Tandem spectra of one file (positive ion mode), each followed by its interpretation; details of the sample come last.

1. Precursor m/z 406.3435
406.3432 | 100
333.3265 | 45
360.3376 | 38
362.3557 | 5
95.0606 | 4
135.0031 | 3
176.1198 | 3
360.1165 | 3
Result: Ion C24H44N3O2+, likely [M+H]+ of C24H43N3O2; structure open. Likely class: Carboxylic acids and derivatives. Observed at 5.9 min.
Fragment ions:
- 95.0606 = C5H7N2+
- 333.3265 = C22H41N2+ (C2H3NO2 lost)
- 360.3376 = C23H42N3+ (CH2O2 lost)
- 406.3432 = precursor

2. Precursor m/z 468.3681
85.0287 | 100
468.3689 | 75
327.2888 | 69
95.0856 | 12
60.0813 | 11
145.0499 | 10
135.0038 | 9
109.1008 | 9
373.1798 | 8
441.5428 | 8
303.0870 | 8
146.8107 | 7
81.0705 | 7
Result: [M+H]+ of CAR 20:2;O, C27H49NO5 (rule-based lipid annotation). Observed at 6.4 min.
Fragment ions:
- 60.0813 = C3H10N+
- 81.0705 = C6H9+
- 85.0287 = C4H5O2+
- 95.0856 = C7H11+
- 109.1008 = C8H13+
- 145.0499 = C6H9O4+
- 327.2888 = C20H39O3+
- 468.3689 = precursor

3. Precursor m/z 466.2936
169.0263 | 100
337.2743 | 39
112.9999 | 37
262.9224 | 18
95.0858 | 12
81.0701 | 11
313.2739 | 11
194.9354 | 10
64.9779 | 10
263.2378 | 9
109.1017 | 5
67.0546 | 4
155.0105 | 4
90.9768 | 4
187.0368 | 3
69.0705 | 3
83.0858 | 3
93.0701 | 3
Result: The ion is C22H45NO7P+. Likely class: Glycerophospholipids. Observed at 6.7 min.
Fragment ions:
- 67.0546 = C5H7+
- 81.0701 = C6H9+
- 95.0858 = C7H11+
- 109.1017 = C8H13+
- 112.9999 = CH6O4P+
- 169.0263 = C4H10O5P+
- 263.2378 = C18H31O+
- 313.2739 = C19H37O3+
- 337.2743 = C21H37O3+

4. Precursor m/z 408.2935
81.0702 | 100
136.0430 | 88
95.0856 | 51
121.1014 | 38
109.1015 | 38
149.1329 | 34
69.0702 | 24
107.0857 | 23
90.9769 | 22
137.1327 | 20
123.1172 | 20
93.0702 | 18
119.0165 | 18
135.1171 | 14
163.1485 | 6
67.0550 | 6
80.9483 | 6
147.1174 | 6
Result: Ion C24H42NO2S+, likely [M+H]+ of C24H41NO2S; structure open. Likely class: Prenol lipids. Observed at 6.8 min.
Fragment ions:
- 67.0550 = C5H7+
- 69.0702 = C5H9+
- 81.0702 = C6H9+
- 93.0702 = C7H9+
- 95.0856 = C7H11+
- 107.0857 = C8H11+
- 109.1015 = C8H13+
- 119.0165 = C4H7O2S+
- 121.1014 = C9H13+
- 123.1172 = C9H15+
- 135.1171 = C10H15+
- 136.0430 = C4H10NO2S+
- 137.1327 = C10H17+
- 147.1174 = C11H15+
- 149.1329 = C11H17+
- 163.1485 = C12H19+
Possible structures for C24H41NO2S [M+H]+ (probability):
- COC(=O)C(N)CSCC=C(C)CCC=C(C)CCC=C(C)CCC=C(C)C, p=0.37
- COC(=O)C(CS)NCC=C(C)CCC=C(C)CCC=C(C)CCC=C(C)C, p=0.04
- COC(=O)C(N)CSC(C=C(C)CCC=C(C)C)CC=C(C)CCC=C(C)C, p=0.03
- not listed, p=0.56

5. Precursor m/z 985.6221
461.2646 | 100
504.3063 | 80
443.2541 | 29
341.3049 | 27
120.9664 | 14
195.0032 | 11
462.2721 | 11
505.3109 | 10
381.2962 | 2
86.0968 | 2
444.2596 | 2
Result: The ion is C46H96N2NaO14P2+. Likely class: Glycerophospholipids. Observed at 6.8 min.
Fragment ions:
- 504.3063 = C23H48NNaO7P+

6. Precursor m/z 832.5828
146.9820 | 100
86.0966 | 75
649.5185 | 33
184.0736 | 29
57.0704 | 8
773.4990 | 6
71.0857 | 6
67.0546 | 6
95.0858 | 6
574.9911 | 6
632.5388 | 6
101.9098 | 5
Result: Ion C46H84NNaO8P+, likely [M+Na]+ of C46H84NO8P; structure open. Likely class: Glycerophospholipids. Observed at 8.4 min.
Fragment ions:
- 57.0704 = C4H9+
- 67.0546 = C5H7+
- 71.0857 = C5H11+
- 86.0966 = C5H12N+
- 95.0858 = C7H11+
- 146.9820 = C2H5NaO4P+
